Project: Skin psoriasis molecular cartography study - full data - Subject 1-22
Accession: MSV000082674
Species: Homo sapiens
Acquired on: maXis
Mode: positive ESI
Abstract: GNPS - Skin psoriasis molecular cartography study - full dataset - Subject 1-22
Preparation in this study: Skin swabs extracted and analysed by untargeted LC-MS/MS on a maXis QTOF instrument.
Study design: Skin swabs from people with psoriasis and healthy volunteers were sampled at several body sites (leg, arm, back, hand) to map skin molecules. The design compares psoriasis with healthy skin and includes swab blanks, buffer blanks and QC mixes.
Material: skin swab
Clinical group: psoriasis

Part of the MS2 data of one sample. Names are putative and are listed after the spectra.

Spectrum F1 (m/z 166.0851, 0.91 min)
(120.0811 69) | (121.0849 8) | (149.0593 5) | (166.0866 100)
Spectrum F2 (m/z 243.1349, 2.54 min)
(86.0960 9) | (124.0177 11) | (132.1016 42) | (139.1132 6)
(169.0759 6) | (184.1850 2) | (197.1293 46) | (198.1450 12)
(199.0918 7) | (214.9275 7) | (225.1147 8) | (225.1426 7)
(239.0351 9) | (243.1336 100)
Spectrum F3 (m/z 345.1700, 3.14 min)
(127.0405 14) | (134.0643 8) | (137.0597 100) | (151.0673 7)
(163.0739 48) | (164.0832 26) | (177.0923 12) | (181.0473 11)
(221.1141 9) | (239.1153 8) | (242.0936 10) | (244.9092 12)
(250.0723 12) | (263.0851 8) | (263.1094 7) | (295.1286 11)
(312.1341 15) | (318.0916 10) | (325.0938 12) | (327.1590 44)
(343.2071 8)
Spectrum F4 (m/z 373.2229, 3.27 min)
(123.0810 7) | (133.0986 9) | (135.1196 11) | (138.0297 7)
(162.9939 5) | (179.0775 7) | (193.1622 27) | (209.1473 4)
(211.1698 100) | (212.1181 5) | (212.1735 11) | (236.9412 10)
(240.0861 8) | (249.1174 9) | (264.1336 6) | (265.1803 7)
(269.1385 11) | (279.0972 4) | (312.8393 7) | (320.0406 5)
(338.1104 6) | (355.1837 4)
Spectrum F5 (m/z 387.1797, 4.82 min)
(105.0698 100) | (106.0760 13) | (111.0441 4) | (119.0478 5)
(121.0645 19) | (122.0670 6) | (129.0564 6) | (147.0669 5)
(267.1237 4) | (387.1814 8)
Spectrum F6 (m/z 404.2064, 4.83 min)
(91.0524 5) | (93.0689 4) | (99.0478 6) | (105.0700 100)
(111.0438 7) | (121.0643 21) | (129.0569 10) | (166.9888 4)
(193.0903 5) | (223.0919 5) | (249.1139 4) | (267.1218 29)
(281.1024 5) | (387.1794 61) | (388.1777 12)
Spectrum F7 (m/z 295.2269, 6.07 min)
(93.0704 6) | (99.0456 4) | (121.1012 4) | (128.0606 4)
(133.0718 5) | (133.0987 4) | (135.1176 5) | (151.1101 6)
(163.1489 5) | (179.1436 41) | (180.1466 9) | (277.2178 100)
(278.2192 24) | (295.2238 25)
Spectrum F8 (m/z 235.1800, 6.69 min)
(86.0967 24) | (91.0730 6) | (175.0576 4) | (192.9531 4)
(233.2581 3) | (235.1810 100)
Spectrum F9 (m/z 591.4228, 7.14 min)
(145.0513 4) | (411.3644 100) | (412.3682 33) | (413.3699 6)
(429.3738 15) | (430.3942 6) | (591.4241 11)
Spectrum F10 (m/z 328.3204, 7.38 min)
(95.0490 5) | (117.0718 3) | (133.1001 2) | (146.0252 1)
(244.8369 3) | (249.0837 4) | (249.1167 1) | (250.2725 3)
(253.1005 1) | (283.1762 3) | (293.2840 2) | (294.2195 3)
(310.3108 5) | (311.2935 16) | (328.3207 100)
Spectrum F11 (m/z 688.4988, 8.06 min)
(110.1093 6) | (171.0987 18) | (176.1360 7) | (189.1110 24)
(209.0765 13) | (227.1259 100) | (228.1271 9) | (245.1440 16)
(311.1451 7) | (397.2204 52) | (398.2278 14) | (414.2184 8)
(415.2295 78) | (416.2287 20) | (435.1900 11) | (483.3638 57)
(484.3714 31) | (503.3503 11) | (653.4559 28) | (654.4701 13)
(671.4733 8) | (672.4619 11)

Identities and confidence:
F1 (166.0851): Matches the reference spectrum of Phenylalanine. Formula C9H11NO2, ion [M+H]+, structure NC(Cc1ccccc1)C(=O)O. Compound class: Organic acids and derivatives > Carboxylic acids and derivatives.
F2 (243.1349): C11H19N2O4+; most likely C11H18N2O4 as [M+H]+. No structure assigned. Class: Carboxylic acids and derivatives.
Ranked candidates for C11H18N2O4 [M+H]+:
  Pyroglutamylleucine, CC(C)CC(NC(=O)C1CCC(=O)N1)C(=O)O: 0.34
  PyroglutamylIsoleucine, CCC(C)C(NC(=O)C1CCC(=O)N1)C(=O)O: 0.13
  2-[(5-oxopyrrolidine-2-carbonyl)amino]hexanoic acid, CCCCC(NC(=O)C1CCC(=O)N1)C(=O)O: 0.04
  not listed: 0.49
F3 (345.1700): Ion formula C20H25O5+; adduct and structure open. (p = 0.99)
F4 (373.2229): C19H33O7+; most likely C19H32O7 as [M+H]+. No structure assigned. (p = 0.95).
Ranked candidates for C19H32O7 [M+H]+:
  Megastigm-5-en-4-one 9-glucoside, CC1=C(CCC(C)OC2OC(CO)C(O)C(O)C2O)C(C)(C)CCC1=O: 0.11
  not listed: 0.89
F5 (387.1797): C22H27O6+; most likely C22H26O6 as [M+H]+. No structure assigned. (p = 0.90).
Ranked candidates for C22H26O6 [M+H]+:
  Cc1ccc(C2OC3COC(c4ccc(C)cc4)OC3C(C(O)CO)O2)cc1: 0.51
  Cc1ccc(C2OCC(C3OC(c4ccc(C)cc4)OC3C(O)CO)O2)cc1: 0.05
  Cc1ccc(C2OCC(C(O)C(O)C3COC(c4ccc(C)cc4)O3)O2)cc1: 0.04
  not listed: 0.40
F6 (404.2064): C22H30NO6+; most likely C22H26O6 as [M+NH4]+. No structure assigned.
Ranked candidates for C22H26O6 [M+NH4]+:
  Cc1ccc(C2OC3COC(c4ccc(C)cc4)OC3C(C(O)CO)O2)cc1: 0.47
  Cc1cccc(C2OC3COC(c4cccc(C)c4)OC3C(C(O)CO)O2)c1: 0.06
  Cc1ccccc1C1OC2COC(c3ccccc3C)OC2C(C(O)CO)O1: 0.05
  Cc1ccc(C2OCC(C3OC(c4ccc(C)cc4)OC3C(O)CO)O2)cc1: 0.04
  not listed: 0.38
F7 (295.2269): C18H31O3+; most likely C18H30O3 as [M+H]+. No structure assigned. (p = 0.95)
F8 (235.1800): C14H23N2O+; most likely C14H22N2O as [M+H]+. No structure assigned. Class: Benzene and substituted derivatives.
F9 (591.4228): C35H59O7+; most likely C35H58O7 as [M+H]+. No structure assigned. (p = 0.92).
Ranked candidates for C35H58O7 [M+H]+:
  CCC(CCC(C)C1CCC2C3C(=O)C=C4CC(OC5OC(CO)C(O)C(O)C5O)CCC4(C)C3CCC12C)C(C)C: 0.47
  not listed: 0.53
F10 (328.3204): Ion formula C20H42NO2+; adduct and structure open. (p = 1.00).
Ranked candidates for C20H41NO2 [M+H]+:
  N-hexadecyl-4-hydroxybutanamide, CCCCCCCCCCCCCCCCNC(=O)CCCO: 0.09
  NAE 18:0, CCCCCCCCCCCCCCCCCC(=O)NCCO: 0.08
  6-hydroxy-N-tetradecylhexanamide, CCCCCCCCCCCCCCNC(=O)CCCCCO: 0.07
  not listed: 0.76
F11 (688.4988): Ion formula C37H70NO10+; adduct and structure open. Class: Glycerolipids. (p = 0.96)
